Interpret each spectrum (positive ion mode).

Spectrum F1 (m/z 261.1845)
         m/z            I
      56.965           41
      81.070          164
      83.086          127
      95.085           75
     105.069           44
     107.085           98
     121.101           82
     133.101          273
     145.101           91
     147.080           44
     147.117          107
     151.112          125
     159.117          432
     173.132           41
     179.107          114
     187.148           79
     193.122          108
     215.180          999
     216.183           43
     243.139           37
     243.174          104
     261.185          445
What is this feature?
Likely formula C17H24O2 ([M+H]+, ion C17H25O2+). Retention time: 228 s.
Assigned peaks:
  81.070: C6H9+ (loss of C11H16O2)
  83.086: C6H11+ (loss of C11H14O2)
  95.085: C7H11+ (loss of C10H14O2)
  105.069: C8H9+ (loss of C9H16O2)
  107.085: C8H11+ (loss of C9H14O2)
  121.101: C9H13+ (loss of C8H12O2)
  133.101: C10H13+ (loss of C7H12O2)
  145.101: C11H13+ (loss of C6H12O2)
  147.080: C10H11O+ (loss of C7H14O)
  147.117: C11H15+ (loss of C6H10O2)
  151.112: C10H15O+ (loss of C7H10O)
  159.117: C12H15+ (loss of C5H10O2)
  173.132: C13H17+ (loss of C4H8O2)
  179.107: C11H15O2+ (loss of C6H10)
  187.148: C14H19+ (loss of C3H6O2)
  193.122: C12H17O2+ (loss of C5H8)
  215.180: C16H23+ (loss of CH2O2)
  243.174: C17H23O+ (loss of H2O)
  261.185: C17H25O2+ precursor

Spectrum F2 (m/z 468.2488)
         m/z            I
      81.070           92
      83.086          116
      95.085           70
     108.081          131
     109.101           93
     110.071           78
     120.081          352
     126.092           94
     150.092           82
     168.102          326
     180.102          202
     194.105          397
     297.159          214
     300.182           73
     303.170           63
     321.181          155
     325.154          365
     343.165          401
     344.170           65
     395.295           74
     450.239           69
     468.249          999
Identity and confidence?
Ion formula probably C26H34N3O5+. Retention time: 226 s.
Assigned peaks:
  81.070: C6H9+
  83.086: C6H11+
  95.085: C7H11+
  108.081: C7H10N+
  109.101: C8H13+
  110.071: C5H8N3+
  120.081: C8H10N+
  126.092: C7H12NO+
  150.092: C9H12NO+
  168.102: C9H14NO2+
  180.102: C10H14NO2+
  194.105: C10H14N2O2+•
  297.159: C18H21N2O2+ (loss of C8H13NO3)
  300.182: C18H24N2O2+•
  303.170: C17H23N2O3+ (loss of C9H11NO2)
  321.181: C17H25N2O4+ (loss of C9H9NO)
  325.154: C19H21N2O3+ (loss of C7H13NO2)
  343.165: C19H23N2O4+ (loss of C7H11NO)
  450.239: C26H32N3O4+ (loss of H2O)
  468.249: C26H34N3O5+ precursor

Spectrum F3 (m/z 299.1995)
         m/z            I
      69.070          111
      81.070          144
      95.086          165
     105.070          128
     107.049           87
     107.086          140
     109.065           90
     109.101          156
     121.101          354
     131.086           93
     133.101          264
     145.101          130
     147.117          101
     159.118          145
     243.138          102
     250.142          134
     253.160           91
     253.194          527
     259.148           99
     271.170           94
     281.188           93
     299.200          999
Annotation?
Level 4: C20H27O2+. Retention time: 220 s.
Assigned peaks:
  69.070: C5H9+
  81.070: C6H9+
  95.086: C7H11+
  105.070: C8H9+ (loss of C12H18O2)
  107.049: C7H7O+ (loss of C13H20O)
  107.086: C8H11+ (loss of C12H16O2)
  109.065: C7H9O+ (loss of C13H18O)
  109.101: C8H13+ (loss of C12H14O2)
  121.101: C9H13+ (loss of C11H14O2)
  131.086: C10H11+ (loss of C10H16O2)
  133.101: C10H13+ (loss of C10H14O2)
  145.101: C11H13+ (loss of C9H14O2)
  147.117: C11H15+ (loss of C9H12O2)
  243.138: C16H19O2+ (loss of C4H8)
  253.160: C18H21O+ (loss of C2H6O)
  253.194: C19H25+ (loss of CH2O2)
  271.170: C18H23O2+ (loss of C2H4)
  299.200: C20H27O2+ precursor

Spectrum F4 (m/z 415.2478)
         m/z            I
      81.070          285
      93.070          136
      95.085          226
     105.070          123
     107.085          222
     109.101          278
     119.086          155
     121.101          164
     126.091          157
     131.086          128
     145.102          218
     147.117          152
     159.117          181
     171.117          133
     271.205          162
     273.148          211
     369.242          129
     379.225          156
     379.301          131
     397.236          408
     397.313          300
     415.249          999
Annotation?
Ion formula C25H35O5+; adduct and structure open. Retention time: 222 s.
Assigned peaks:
  81.070: C6H9+
  93.070: C7H9+
  95.085: C7H11+
  105.070: C8H9+
  107.085: C8H11+
  109.101: C8H13+
  119.086: C9H11+
  121.101: C9H13+
  131.086: C10H11+
  145.102: C11H13+
  147.117: C11H15+
  159.117: C12H15+
  171.117: C13H15+
  271.205: C19H27O+ (loss of C6H8O4)
  273.148: C17H21O3+ (loss of C8H14O2)
  369.242: C24H33O3+ (loss of CH2O2)
  379.225: C25H31O3+ (loss of 2 H2O)
  397.236: C25H33O4+ (loss of H2O)
  415.249: C25H35O5+ precursor

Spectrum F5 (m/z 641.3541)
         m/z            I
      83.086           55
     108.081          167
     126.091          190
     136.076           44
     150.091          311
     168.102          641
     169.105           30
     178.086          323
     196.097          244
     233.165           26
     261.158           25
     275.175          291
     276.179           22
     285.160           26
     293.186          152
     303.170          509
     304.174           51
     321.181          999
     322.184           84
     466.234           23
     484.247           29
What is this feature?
Ion formula C34H49N4O8+; adduct and structure open. Another ion of the same compound would help confirm this. Retention time: 220 s.
Assigned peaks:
  83.086: C6H11+
  108.081: C7H10N+
  126.091: C7H12NO+
  136.076: C8H10NO+
  150.091: C9H12NO+
  168.102: C9H14NO2+
  178.086: C10H12NO2+
  196.097: C10H14NO3+
  275.175: C16H23N2O2+
  293.186: C16H25N2O3+
  303.170: C17H23N2O3+
  321.181: C17H25N2O4+

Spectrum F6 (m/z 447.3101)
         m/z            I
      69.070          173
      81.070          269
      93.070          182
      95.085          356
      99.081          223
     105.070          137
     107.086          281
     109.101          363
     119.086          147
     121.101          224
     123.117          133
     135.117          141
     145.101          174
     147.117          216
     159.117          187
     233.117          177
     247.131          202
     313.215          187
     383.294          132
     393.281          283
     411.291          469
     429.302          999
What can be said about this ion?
Ion formula C27H43O5+; adduct and structure open. Retention time: 223 s.
Assigned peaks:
  69.070: C5H9+
  81.070: C6H9+
  93.070: C7H9+
  95.085: C7H11+
  99.081: C6H11O+
  105.070: C8H9+
  107.086: C8H11+
  109.101: C8H13+
  119.086: C9H11+
  121.101: C9H13+
  123.117: C9H15+
  135.117: C10H15+
  145.101: C11H13+
  147.117: C11H15+
  159.117: C12H15+
  233.117: C14H17O3+
  313.215: C21H29O2+ (loss of C6H14O3)
  383.294: C26H39O2+ (loss of CH2O2 + H2O)
  411.291: C27H39O3+ (loss of 2 H2O)
  429.302: C27H41O4+ (loss of H2O)

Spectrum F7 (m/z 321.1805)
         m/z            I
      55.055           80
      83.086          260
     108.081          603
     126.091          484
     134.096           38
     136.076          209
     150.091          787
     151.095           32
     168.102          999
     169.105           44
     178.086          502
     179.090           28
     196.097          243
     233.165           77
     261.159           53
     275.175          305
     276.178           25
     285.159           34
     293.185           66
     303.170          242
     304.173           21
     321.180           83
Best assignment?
Ion formula C17H25N2O4+; adduct and structure open. Retention time: 218 s.
Assigned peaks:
  55.055: C4H7+
  83.086: C6H11+
  108.081: C7H10N+
  126.091: C7H12NO+ (loss of C10H13NO3)
  136.076: C8H10NO+ (loss of C9H15NO3)
  150.091: C9H12NO+ (loss of C8H13NO3)
  168.102: C9H14NO2+ (loss of C8H11NO2)
  178.086: C10H12NO2+ (loss of C7H13NO2)
  196.097: C10H14NO3+ (loss of C7H11NO)
  233.165: C14H21N2O+ (loss of C3H4O3)
  261.159: C15H21N2O2+ (loss of C2H4O2)
  275.175: C16H23N2O2+ (loss of CH2O2)
  293.185: C16H25N2O3+ (loss of CO)
  303.170: C17H23N2O3+ (loss of H2O)
  321.180: C17H25N2O4+ precursor

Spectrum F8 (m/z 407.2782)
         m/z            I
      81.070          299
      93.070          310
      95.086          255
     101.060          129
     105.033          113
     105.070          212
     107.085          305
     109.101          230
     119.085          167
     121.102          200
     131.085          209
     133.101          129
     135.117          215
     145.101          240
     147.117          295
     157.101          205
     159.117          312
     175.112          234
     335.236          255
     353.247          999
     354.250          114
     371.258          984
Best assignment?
Likely formula C24H38O5 ([M+H]+, ion C24H39O5+). Retention time: 218 s.
Assigned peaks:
  81.070: C6H9+
  93.070: C7H9+
  95.086: C7H11+
  101.060: C5H9O2+
  105.033: C7H5O+
  105.070: C8H9+
  107.085: C8H11+
  109.101: C8H13+
  119.085: C9H11+
  121.102: C9H13+
  131.085: C10H11+
  133.101: C10H13+
  135.117: C10H15+
  145.101: C11H13+
  147.117: C11H15+
  157.101: C12H13+
  159.117: C12H15+
  175.112: C12H15O+
  335.236: C24H31O+ (loss of H8O4)
  353.247: C24H33O2+ (loss of 3 H2O)
  371.258: C24H35O3+ (loss of 2 H2O)

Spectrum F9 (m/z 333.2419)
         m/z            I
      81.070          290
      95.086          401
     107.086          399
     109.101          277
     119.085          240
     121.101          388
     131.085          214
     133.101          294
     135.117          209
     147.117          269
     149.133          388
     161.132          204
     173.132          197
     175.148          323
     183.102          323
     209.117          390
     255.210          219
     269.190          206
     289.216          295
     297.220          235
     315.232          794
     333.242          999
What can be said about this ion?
Likely formula C21H32O3 ([M+H]+, ion C21H33O3+). Retention time: 224 s.
Assigned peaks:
  81.070: C6H9+
  95.086: C7H11+
  107.086: C8H11+
  109.101: C8H13+
  119.085: C9H11+
  121.101: C9H13+
  131.085: C10H11+
  133.101: C10H13+
  135.117: C10H15+ (loss of C11H18O3)
  147.117: C11H15+ (loss of C10H18O3)
  149.133: C11H17+ (loss of C10H16O3)
  161.132: C12H17+ (loss of C9H16O3)
  173.132: C13H17+ (loss of C8H16O3)
  175.148: C13H19+ (loss of C8H14O3)
  183.102: C10H15O3+ (loss of C11H18)
  209.117: C12H17O3+ (loss of C9H16)
  255.210: C19H27+ (loss of C2H6O3)
  269.190: C19H25O+ (loss of C2H8O2)
  289.216: C19H29O2+ (loss of C2H4O)
  315.232: C21H31O2+ (loss of H2O)
  333.242: C21H33O3+ precursor
Chance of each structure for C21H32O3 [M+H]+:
  Alfaxalone, CC(=O)C1CCC2C3CCC4CC(O)CCC4(C)C3C(=O)CC12C (0.24)
  CC(=O)C1CCC2C3CCC4CCC(O)CC4(C)C3C(=O)CC12C (0.06)
  CC(=O)C1CCC2C3CCC4CCCC(O)C4(C)C3C(=O)CC12C (0.05)
  CC(=O)C1CCC2C3CCC4CC(O)C(=O)CC4(C)C3CCC12C (0.05)
  CC(=O)C1CCC2(C)C(CCC3C4CCC(=O)OC4(C)CCC32)C1 (in silico) (0.03)
  none of these (0.57)

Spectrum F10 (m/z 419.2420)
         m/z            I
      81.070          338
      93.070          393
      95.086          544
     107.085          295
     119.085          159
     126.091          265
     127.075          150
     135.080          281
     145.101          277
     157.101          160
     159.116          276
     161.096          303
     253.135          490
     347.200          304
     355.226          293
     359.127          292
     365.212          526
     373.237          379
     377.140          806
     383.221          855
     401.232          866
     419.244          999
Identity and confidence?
Ion formula C24H35O6+; adduct and structure open. Retention time: 220 s.
Assigned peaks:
  81.070: C6H9+
  93.070: C7H9+
  95.086: C7H11+
  107.085: C8H11+
  119.085: C9H11+
  127.075: C7H11O2+
  135.080: C9H11O+
  145.101: C11H13+
  157.101: C12H13+
  159.116: C12H15+
  161.096: C11H13O+
  347.200: C24H27O2+ (loss of H8O4)
  355.226: C23H31O3+ (loss of CH2O2 + H2O)
  365.212: C24H29O3+ (loss of 3 H2O)
  373.237: C23H33O4+ (loss of CH2O2)
  383.221: C24H31O4+ (loss of 2 H2O)
  401.232: C24H33O5+ (loss of H2O)
  419.244: C24H35O6+ precursor

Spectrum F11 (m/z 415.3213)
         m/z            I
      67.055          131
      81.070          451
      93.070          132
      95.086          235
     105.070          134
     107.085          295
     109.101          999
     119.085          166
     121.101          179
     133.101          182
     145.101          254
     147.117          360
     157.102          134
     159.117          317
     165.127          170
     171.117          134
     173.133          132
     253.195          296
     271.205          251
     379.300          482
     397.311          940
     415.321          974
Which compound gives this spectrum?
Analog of 7-Oxocholesterol (CC(C)CCCC(C)C1CCC2C3C(=O)C=C4CC(O)CCC4(C)C3CCC12C); mass difference +13.9793, +O -H2. Likely C27H42O3, observed as [M+H]+. The link is tentative. Retention time: 218 s.
Assigned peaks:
  67.055: C5H7+
  81.070: C6H9+
  93.070: C7H9+
  95.086: C7H11+
  105.070: C8H9+
  107.085: C8H11+
  109.101: C8H13+
  119.085: C9H11+
  121.101: C9H13+
  133.101: C10H13+
  145.101: C11H13+
  147.117: C11H15+
  157.102: C12H13+
  159.117: C12H15+
  171.117: C13H15+
  173.133: C13H17+
  253.195: C19H25+ (loss of C8H18O3)
  271.205: C19H27O+ (loss of C8H16O2)
  379.300: C27H39O+ (loss of 2 H2O)
  397.311: C27H41O2+ (loss of H2O)
  415.321: C27H43O3+ precursor

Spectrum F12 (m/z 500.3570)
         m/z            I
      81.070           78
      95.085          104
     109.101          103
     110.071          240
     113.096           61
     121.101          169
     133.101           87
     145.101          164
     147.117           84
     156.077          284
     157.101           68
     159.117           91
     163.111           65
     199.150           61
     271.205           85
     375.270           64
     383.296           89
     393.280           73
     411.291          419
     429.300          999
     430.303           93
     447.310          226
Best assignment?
Likely formula C27H46O7 ([M+NH4]+, ion C27H50NO7+). Likely class: Steroids and steroid derivatives. Retention time: 224 s.
Assigned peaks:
  81.070: C6H9+
  95.085: C7H11+
  109.101: C8H13+
  113.096: C7H13O+
  121.101: C9H13+
  133.101: C10H13+
  145.101: C11H13+
  147.117: C11H15+
  157.101: C12H13+
  159.117: C12H15+
  163.111: C11H15O+
  271.205: C19H27O+
  383.296: C26H39O2+ (loss of CH11NO5)
  411.291: C27H39O3+ (loss of H11NO4)
  429.300: C27H41O4+ (loss of H9NO3)
  447.310: C27H43O5+ (loss of 2 H2O + NH3)

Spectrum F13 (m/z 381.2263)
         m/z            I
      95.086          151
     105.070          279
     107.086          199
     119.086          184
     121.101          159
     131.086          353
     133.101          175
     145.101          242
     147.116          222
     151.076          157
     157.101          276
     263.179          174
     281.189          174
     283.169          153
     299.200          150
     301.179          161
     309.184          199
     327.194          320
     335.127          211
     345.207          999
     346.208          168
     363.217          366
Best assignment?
Ion formula probably C21H33O6+. Retention time: 216 s.
Assigned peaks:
  95.086: C7H11+
  105.070: C8H9+
  107.086: C8H11+
  119.086: C9H11+
  121.101: C9H13+
  131.086: C10H11+
  133.101: C10H13+
  145.101: C11H13+
  147.116: C11H15+
  151.076: C9H11O2+
  157.101: C12H13+
  263.179: C20H23+ (loss of CH10O6)
  281.189: C20H25O+ (loss of CH8O5)
  283.169: C19H23O2+ (loss of C2H10O4)
  299.200: C20H27O2+ (loss of CH6O4)
  301.179: C19H25O3+ (loss of C2H8O3)
  309.184: C21H25O2+ (loss of H8O4)
  327.194: C21H27O3+ (loss of 3 H2O)
  345.207: C21H29O4+ (loss of 2 H2O)
  363.217: C21H31O5+ (loss of H2O)

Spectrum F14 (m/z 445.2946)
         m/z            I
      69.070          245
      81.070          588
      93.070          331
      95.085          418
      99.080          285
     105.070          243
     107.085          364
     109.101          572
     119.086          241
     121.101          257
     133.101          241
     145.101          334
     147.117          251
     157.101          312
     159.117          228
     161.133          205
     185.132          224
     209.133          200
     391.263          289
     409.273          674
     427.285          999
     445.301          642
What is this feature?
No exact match. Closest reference: 9-acetyl-17-hydroxy-10,14-dimethyl-20-oxahexacyclo[11.9.0.0<2,10>.0<4,9>.0<14, 19>.0<19,21>]docosane, CC(=O)C12CCCCC1CC1C3CC4OC45CC(O)CCC5(C)C3CCC12C ([M+H]+ 387.2894), shifted by +58.0055 (+C2H2O2). Ion C27H41O5+, neutral C27H40O5. The scaffold is a hypothesis. Retention time: 228 s.
Assigned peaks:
  81.070: C6H9+
  93.070: C7H9+
  95.085: C7H11+
  105.070: C8H9+
  107.085: C8H11+
  109.101: C8H13+
  119.086: C9H11+
  121.101: C9H13+
  133.101: C10H13+
  145.101: C11H13+
  147.117: C11H15+
  157.101: C12H13+
  159.117: C12H15+
  161.133: C12H17+
  185.132: C14H17+
  391.263: C27H35O2+ (loss of 3 H2O)
  409.273: C27H37O3+ (loss of 2 H2O)
  427.285: C27H39O4+ (loss of H2O)

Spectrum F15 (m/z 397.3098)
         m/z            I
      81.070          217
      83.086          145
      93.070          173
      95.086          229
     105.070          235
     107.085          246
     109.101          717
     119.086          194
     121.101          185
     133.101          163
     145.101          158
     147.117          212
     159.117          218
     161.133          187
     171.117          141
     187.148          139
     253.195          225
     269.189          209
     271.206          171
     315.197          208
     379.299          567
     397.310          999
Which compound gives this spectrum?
Ion formula C27H41O2+; adduct and structure open. Retention time: 219 s.
Assigned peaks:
  81.070: C6H9+
  83.086: C6H11+
  93.070: C7H9+
  95.086: C7H11+
  105.070: C8H9+
  107.085: C8H11+
  109.101: C8H13+
  119.086: C9H11+
  121.101: C9H13+
  133.101: C10H13+
  145.101: C11H13+
  147.117: C11H15+
  159.117: C12H15+
  161.133: C12H17+
  171.117: C13H15+
  187.148: C14H19+
  253.195: C19H25+ (loss of C8H16O2)
  269.189: C19H25O+ (loss of C8H16O)
  271.206: C19H27O+ (loss of C8H14O)
  379.299: C27H39O+ (loss of H2O)
  397.310: C27H41O2+ precursor

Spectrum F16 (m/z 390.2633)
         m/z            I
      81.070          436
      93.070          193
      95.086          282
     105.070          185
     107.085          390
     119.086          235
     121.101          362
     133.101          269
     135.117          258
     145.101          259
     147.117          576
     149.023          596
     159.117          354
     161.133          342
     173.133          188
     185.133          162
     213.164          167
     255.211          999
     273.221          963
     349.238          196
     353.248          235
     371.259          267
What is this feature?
Ion formula C23H36NO4+; adduct and structure open. Retention time: 216 s.
Assigned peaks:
  81.070: C6H9+
  93.070: C7H9+
  95.086: C7H11+
  105.070: C8H9+
  107.085: C8H11+
  119.086: C9H11+
  121.101: C9H13+
  133.101: C10H13+
  135.117: C10H15+
  145.101: C11H13+
  147.117: C11H15+
  149.023: C8H5O3+
  159.117: C12H15+
  161.133: C12H17+
  173.133: C13H17+
  185.133: C14H17+
  213.164: C16H21+ (loss of C7H15NO4)
  255.211: C19H27+ (loss of C4H9NO4)
  273.221: C19H29O+ (loss of C4H7NO3)
  349.238: C21H33O4+ (loss of C2H3N)

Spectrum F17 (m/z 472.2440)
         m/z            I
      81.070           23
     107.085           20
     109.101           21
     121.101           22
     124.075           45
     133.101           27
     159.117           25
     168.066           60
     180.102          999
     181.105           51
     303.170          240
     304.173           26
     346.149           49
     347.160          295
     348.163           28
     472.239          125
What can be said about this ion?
Ion formula C25H34N3O6+; adduct and structure open. Another ion of the same compound would help confirm this. Retention time: 228 s.
Assigned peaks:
  124.075: C7H10NO+
  168.066: C8H10NO3+
  180.102: C10H14NO2+
  303.170: C17H23N2O3+ (loss of C8H11NO3)
  347.160: C18H23N2O5+ (loss of C7H11NO)
  472.239: C25H34N3O6+ precursor

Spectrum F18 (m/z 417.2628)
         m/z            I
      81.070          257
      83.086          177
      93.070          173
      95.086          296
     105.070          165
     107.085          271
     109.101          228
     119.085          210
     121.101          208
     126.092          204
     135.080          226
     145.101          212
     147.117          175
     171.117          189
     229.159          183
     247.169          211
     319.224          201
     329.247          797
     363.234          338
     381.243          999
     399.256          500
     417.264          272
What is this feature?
Ion formula C25H37O5+; adduct and structure open. Retention time: 222 s.
Assigned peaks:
  81.070: C6H9+
  83.086: C6H11+
  93.070: C7H9+
  95.086: C7H11+
  105.070: C8H9+
  107.085: C8H11+
  109.101: C8H13+
  119.085: C9H11+
  121.101: C9H13+
  135.080: C9H11O+
  145.101: C11H13+
  147.117: C11H15+
  171.117: C13H15+
  229.159: C16H21O+ (loss of C9H16O4)
  247.169: C16H23O2+ (loss of C9H14O3)
  329.247: C22H33O2+ (loss of C3H4O3)
  381.243: C25H33O3+ (loss of 2 H2O)
  417.264: C25H37O5+ precursor

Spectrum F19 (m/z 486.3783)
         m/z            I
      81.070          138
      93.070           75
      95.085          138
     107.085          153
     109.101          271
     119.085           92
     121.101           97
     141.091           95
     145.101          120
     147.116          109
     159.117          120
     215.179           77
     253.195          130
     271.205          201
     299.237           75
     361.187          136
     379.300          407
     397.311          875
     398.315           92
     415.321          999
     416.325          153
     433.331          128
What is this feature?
Likely formula C27H48O6 ([M+NH4]+, ion C27H52NO6+). Retention time: 219 s.
Assigned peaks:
  81.070: C6H9+
  93.070: C7H9+
  95.085: C7H11+
  107.085: C8H11+
  109.101: C8H13+
  119.085: C9H11+
  121.101: C9H13+
  141.091: C8H13O2+
  145.101: C11H13+
  147.116: C11H15+
  159.117: C12H15+
  215.179: C16H23+
  253.195: C19H25+
  397.311: C27H41O2+ (loss of H11NO4)
  415.321: C27H43O3+ (loss of H9NO3)
  433.331: C27H45O4+ (loss of 2 H2O + NH3)

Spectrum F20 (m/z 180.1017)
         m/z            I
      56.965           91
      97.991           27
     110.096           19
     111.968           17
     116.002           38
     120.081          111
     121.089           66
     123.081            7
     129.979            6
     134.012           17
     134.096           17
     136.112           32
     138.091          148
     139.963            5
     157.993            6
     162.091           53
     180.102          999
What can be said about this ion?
Ion formula C10H14NO2+; adduct and structure open. Retention time: 218 s.
Assigned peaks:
  110.096: C7H12N+ (loss of C3H2O2)
  120.081: C8H10N+ (loss of C2H4O2)
  121.089: C8H11N+•
  123.081: C8H11O+ (loss of C2H3NO)
  134.096: C9H12N+ (loss of CH2O2)
  136.112: C9H14N+ (loss of CO2)
  138.091: C8H12NO+ (loss of C2H2O)
  162.091: C10H12NO+ (loss of H2O)
  180.102: C10H14NO2+ precursor

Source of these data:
Species: Rattus norvegicus
Acquired on: maXis
Material: feces
Method: C18 reverse-phase LC-MS/MS, positive polarity
Dataset: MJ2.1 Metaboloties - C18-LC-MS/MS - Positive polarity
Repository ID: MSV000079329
